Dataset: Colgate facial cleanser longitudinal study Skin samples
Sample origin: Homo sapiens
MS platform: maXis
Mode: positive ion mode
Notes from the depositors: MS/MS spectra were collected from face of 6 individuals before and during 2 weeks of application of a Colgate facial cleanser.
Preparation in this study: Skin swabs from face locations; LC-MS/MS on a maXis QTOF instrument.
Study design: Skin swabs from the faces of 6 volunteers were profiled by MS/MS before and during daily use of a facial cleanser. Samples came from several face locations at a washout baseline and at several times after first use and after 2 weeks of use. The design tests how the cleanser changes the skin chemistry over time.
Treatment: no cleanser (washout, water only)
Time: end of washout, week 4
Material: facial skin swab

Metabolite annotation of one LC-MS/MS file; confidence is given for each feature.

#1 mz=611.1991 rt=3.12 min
{"peak_list": [[303.0822, 100], [304.0859, 17], [465.1450, 14], [465.1193, 13, "C25H21O9+"], [449.1458, 10, "C22H25O10+"], [147.0642, 9, "C6H11O4+"], [405.1848, 8], [431.1284, 8], [177.0543, 8, "C10H9O3+"], [263.0544, 6, "C13H11O6+"], [233.0681, 5], [305.0824, 5, "C19H13O4+"], [281.0637, 5, "C13H13O7+"], [219.0248, 5], [129.0525, 5], [423.1798, 5, "C25H27O6+"], [181.0446, 5], [153.0132, 5], [345.0829, 5, "C14H17O10+"], [423.2025, 4, "C22H31O8+"], [301.0700, 4, "C16H13O6+"], [305.1096, 4, "C9H21O11+"]]}
Result: [M+H]+ of C28H34O15: Hesperidin, COc1ccc(C2CC(=O)c3c(O)cc(OC4OC(COC5OC(C)C(O)C(O)C5O)C(O)C(O)C4O)cc3O2)cc1O, or an isomer much like it. (p = 0.93).
Candidates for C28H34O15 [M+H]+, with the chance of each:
Hesperidin, COc1ccc(C2CC(=O)c3c(O)cc(OC4OC(COC5OC(C)C(O)C(O)C5O)C(O)C(O)C4O)cc3O2)cc1O, p=0.27
Neohesperidin, COc1ccc(C2CC(=O)c3c(O)cc(OC4OC(CO)C(O)C(O)C4OC4OC(C)C(O)C(O)C4O)cc3O2)cc1O, p=0.06
Clematin, COc1cc(C2CC(=O)c3c(O)cc(OC4OC(COC5OC(C)C(O)C(O)C5O)C(O)C(O)C4O)cc3O2)ccc1O, p=0.04
COc1ccc(C=CC(=O)c2c(O)cc(OC3OC(CO)C(O)C(O)C3OC3OC(C)C(O)C(O)C3O)cc2O)cc1O, p=0.04
COc1ccc(C2CC(=O)c3c(O)cc(OC4OC(CO)C(OC5OC(C)C(O)C(O)C5O)C(O)C4O)cc3O2)cc1O, p=0.03
not listed, p=0.56

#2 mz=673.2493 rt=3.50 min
{"peak_list": [[181.0495, 100, "C9H9O4+"], [343.1025, 21, "C15H19O9+"], [313.0909, 15, "C14H17O8+"], [331.1577, 10, "C12H27O10+"], [182.0524, 6], [199.0583, 5, "C9H11O5+"], [151.0379, 5, "C8H7O3+"], [169.0492, 4, "C8H9O4+"]]}
Result: Ion formula C34H41O14+; adduct and structure open. Class: Tannins. (p = 0.93)

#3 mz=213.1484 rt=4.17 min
{"peak_list": [[195.1379, 100, "C12H19O2+ (loss of H2O)"], [213.1487, 54, "C12H21O3+ precursor"], [149.1315, 53, "C11H17+ (loss of CH2O2 + H2O)"], [81.0697, 26, "C6H9+"], [93.0694, 25, "C7H9+"], [133.1005, 25, "C10H13+ (loss of C2H8O3)"], [177.1269, 25, "C12H17O+ (loss of 2 H2O)"], [97.0633, 16], [167.1424, 15, "C11H19O+ (loss of CH2O2)"], [159.1142, 12], [123.1182, 10], [127.0754, 9, "C7H11O2+ (loss of C5H10O)"], [135.1144, 9], [196.1406, 8], [178.1315, 7], [111.0804, 7, "C7H11O+"], [109.0671, 6], [107.0835, 6], [131.0858, 6, "C10H11+ (loss of C2H10O3)"], [136.1240, 6], [122.0984, 5], [95.0876, 5]]}
Result: Ion formula C12H21O3+; adduct and structure open. (p = 1.00)

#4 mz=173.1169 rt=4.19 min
{"peak_list": [[173.1169, 100, "C9H17O3+ precursor"], [109.0997, 35, "C8H13+ (loss of CH2O2 + H2O)"], [137.0928, 19], [150.0125, 16], [99.0811, 15, "C6H11O+ (loss of C3H6O2)"], [110.1010, 14]]}
Result: C9H17O3+; most likely C9H16O3 as [M+H]+. No structure assigned. (p = 0.95).
Candidates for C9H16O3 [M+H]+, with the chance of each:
Hexacyclonate, O=C(O)CC1(CO)CCCCC1, p=0.37
4-hydroxy-3-methyl-6-propan-2-yloxan-2-one, CC(C)C1CC(O)C(C)C(=O)O1, p=0.10
CCC1OC(=O)C(C)C(O)C1C, p=0.08
5-ethyl-3-(2-hydroxypropyl)oxolan-2-one, CCC1CC(CC(C)O)C(=O)O1, p=0.04
not listed, p=0.41

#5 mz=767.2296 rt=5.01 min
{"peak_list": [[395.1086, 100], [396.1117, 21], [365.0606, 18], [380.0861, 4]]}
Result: Ion formula C40H40NaO14+; adduct and structure open. (p = 1.00)

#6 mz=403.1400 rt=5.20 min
{"peak_list": [[403.1374, 100, "C21H23O8+ precursor"], [373.0925, 42, "C19H17O8+ (loss of C2H6)"], [388.1129, 9], [374.0929, 7], [315.0496, 6, "C16H11O7+ (loss of C5H12O)"], [330.0729, 5], [401.2271, 3], [355.0757, 3], [387.1047, 2, "C20H19O8+ (loss of CH4)"], [369.1042, 2], [375.1019, 2], [401.2708, 2], [358.0626, 2], [327.0859, 2], [385.2839, 2], [259.0603, 2], [284.0647, 2], [183.1004, 1], [340.0622, 1], [357.0675, 1], [258.0477, 1], [367.2451, 1]]}
Result: C21H23O8+; most likely C21H22O8 as [M+H]+. No structure assigned. Class: Flavonoids. (p = 0.94)

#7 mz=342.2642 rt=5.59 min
{"peak_list": [[106.0492, 100, "C3H8NO3+"], [342.2656, 67, "C19H36NO4+ precursor"], [163.0754, 19, "C10H11O2+"], [240.2269, 16], [135.1186, 16], [167.1387, 13], [324.2482, 12], [340.0564, 11], [111.0879, 11], [88.0386, 10, "C3H6NO2+"], [291.1986, 10], [209.1347, 10], [326.0248, 9], [331.2200, 9], [280.2641, 9, "C18H34NO+ (loss of CH2O3)"], [107.0564, 8], [123.1154, 8, "C9H15+"], [187.0947, 8, "C9H15O4+"], [177.1676, 8], [323.2050, 8], [340.1190, 8], [115.0411, 8]]}
Result: Ion formula C19H36NO4+; adduct and structure open. (p = 0.93)

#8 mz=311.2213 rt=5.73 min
{"peak_list": [[293.2102, 100, "C18H29O3+ (loss of H2O)"], [294.2115, 12], [309.2071, 11], [211.1294, 11], [291.2191, 9], [152.0977, 7], [277.1277, 7], [275.2029, 6], [192.1406, 6], [175.1459, 6], [256.1702, 6], [257.1909, 6, "C18H25O+ (loss of 3 H2O)"], [212.1622, 5], [167.1012, 5], [271.2279, 5], [241.1703, 5], [241.0790, 4], [177.1255, 4], [168.0677, 4], [228.0552, 4], [239.0795, 4], [277.2122, 4]]}
Result: C18H31O4+; most likely C18H30O4 as [M+H]+. No structure assigned. (p = 0.93)

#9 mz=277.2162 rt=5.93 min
{"peak_list": [[277.2170, 100, "C18H29O2+ precursor"], [195.1373, 10, "C12H19O2+ (loss of C6H10)"], [181.1245, 8], [95.0854, 8, "C7H11+"], [123.1162, 7, "C9H15+"], [209.1536, 6, "C13H21O2+ (loss of C5H8)"], [177.1264, 5, "C12H17O+"], [259.2055, 5, "C18H27O+ (loss of H2O)"], [109.1019, 4, "C8H13+"], [151.1491, 4, "C11H19+"], [261.2211, 4], [173.1345, 4], [121.1017, 4, "C9H13+"], [125.0968, 4, "C8H13O+"], [97.1013, 3, "C7H13+"], [241.1976, 3], [137.1298, 3], [223.1672, 3, "C14H23O2+ (loss of C4H6)"], [135.1143, 2], [149.1353, 2], [147.1214, 2], [217.1956, 2, "C16H25+ (loss of C2H4O2)"]]}
Result: Ion formula C18H29O2+; adduct and structure open. (p = 0.99)

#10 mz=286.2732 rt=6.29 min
{"peak_list": [[286.2742, 100, "C17H36NO2+ precursor"], [268.2641, 12, "C17H34NO+ (loss of H2O)"], [76.0746, 9, "C3H10NO+"], [269.2467, 3, "C17H33O2+ (loss of NH3)"], [77.0788, 2], [109.1004, 1, "C8H13+"], [188.1732, 1], [89.0584, 1], [119.0862, 1, "C9H11+"], [139.9863, 1], [155.0200, 1], [199.1427, 1], [226.1701, 1], [267.2356, 1], [223.1713, 1], [107.0858, 1, "C8H11+"], [282.8850, 1], [143.1111, 1], [237.0884, 1], [225.2177, 1], [267.8461, 1], [269.9759, 1]]}
Result: C17H36NO2+; most likely C17H35NO2 as [M+H]+. No structure assigned. Class: Fatty Acyls. (p = 0.98).
Candidates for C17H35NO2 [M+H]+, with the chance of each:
N-(2-hydroxypropyl)tetradecanamide, CCCCCCCCCCCCCC(=O)NCC(C)O, p=0.38
not listed, p=0.62

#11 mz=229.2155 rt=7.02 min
{"peak_list": [[229.2156, 100, "C14H29O2+ precursor"], [103.0749, 7, "C5H11O2+"], [89.0598, 5], [117.0911, 3, "C6H13O2+"], [85.1009, 3, "C6H13+"], [95.0845, 1, "C7H11+"], [83.0861, 1, "C6H11+"], [191.1776, 1], [125.0956, 1, "C8H13O+"], [153.1267, 1], [101.0585, 1, "C5H9O2+"], [159.1369, 1], [97.1015, 1, "C7H13+"], [167.1416, 1], [173.1525, 1], [111.0804, 1, "C7H11O+"], [187.1679, 1], [149.1334, 1, "C11H17+ (loss of C3H12O2)"], [135.1146, 1], [109.1022, 1, "C8H13+"], [107.0844, 1, "C8H11+"], [131.1088, 1]]}
Result: Tentative: FA 14:0 (C14H28O2, [M+H]+). Belongs to fatty acid.

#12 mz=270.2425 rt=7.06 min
{"peak_list": [[229.2160, 100, "C14H29O2+ (loss of C2H3N)"], [211.2051, 40, "C14H27O+ (loss of C2H5NO)"], [247.2271, 15], [248.2294, 14], [95.0855, 13, "C7H11+"], [230.2189, 11], [237.2210, 6], [219.2076, 5], [109.1010, 5, "C8H13+"], [97.1023, 4, "C7H13+"], [238.2215, 4], [181.1556, 4], [123.1190, 4], [173.1388, 3], [151.0728, 3]]}
Result: Ion formula C16H32NO2+; adduct and structure open. (p = 0.99)

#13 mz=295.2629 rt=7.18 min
{"peak_list": [[237.2205, 100, "C16H29O+ (loss of C3H6O)"], [255.2321, 58, "C16H31O2+ (loss of C3H4)"], [263.2375, 46, "C18H31O+ (loss of CH4O)"], [163.1493, 30, "C12H19+"], [219.2117, 29, "C16H27+ (loss of C3H8O2)"], [238.2216, 27], [185.1529, 25, "C11H21O2+"], [245.2268, 24, "C18H29+ (loss of CH6O2)"], [125.0942, 23], [95.0882, 20], [264.2390, 20], [135.1152, 18], [171.1410, 16], [111.1150, 15], [107.0859, 14, "C8H11+"], [200.1726, 14], [149.1299, 14], [109.1023, 13, "C8H13+"], [271.0970, 12], [199.1668, 11], [165.1639, 11, "C12H21+"], [167.1412, 11]]}
Result: Ion formula C19H35O2+; adduct and structure open. (p = 1.00)

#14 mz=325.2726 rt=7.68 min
{"peak_list": [[279.2309, 100, "C18H31O2+ (loss of C2H6O)"], [325.2716, 83, "C20H37O3+ precursor"], [261.2203, 26, "C18H29O+ (loss of C2H8O2)"], [99.0798, 23, "C6H11O+"], [280.2338, 22], [233.2228, 20], [307.2664, 18], [107.0858, 12, "C8H11+"], [109.1035, 12], [95.0825, 11], [277.2182, 11], [323.1616, 10], [243.2073, 10], [163.1478, 9, "C12H19+"], [139.0739, 9, "C8H11O2+"], [323.2495, 9], [209.1557, 8], [307.1816, 8], [218.1380, 7], [98.9822, 7], [217.1477, 7], [111.0800, 7, "C7H11O+"]]}
Result: Ion formula C20H37O3+; adduct and structure open. (p = 0.97)

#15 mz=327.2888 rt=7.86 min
{"peak_list": [[265.2519, 100, "C18H33O+ (loss of C2H6O2)"], [327.2897, 34, "C20H39O3+ precursor"], [247.2411, 24, "C18H31+ (loss of C2H8O3)"], [266.2575, 23], [299.2573, 16, "C18H35O3+ (loss of C2H4)"], [109.1019, 12, "C8H13+"], [309.2817, 11], [248.2502, 10], [97.1018, 10, "C7H13+"], [165.1671, 8], [177.1682, 7], [163.1475, 7, "C12H19+"], [135.1165, 7, "C10H15+"], [95.0837, 6], [125.1317, 6, "C9H17+"], [325.1596, 6], [93.0709, 5, "C7H9+"], [121.1011, 5, "C9H13+"], [238.1164, 5], [99.0773, 4], [147.1160, 4, "C11H15+"], [91.0542, 4]]}
Result: Ion formula C20H39O3+; adduct and structure open. Class: Fatty Acyls. (p = 1.00)
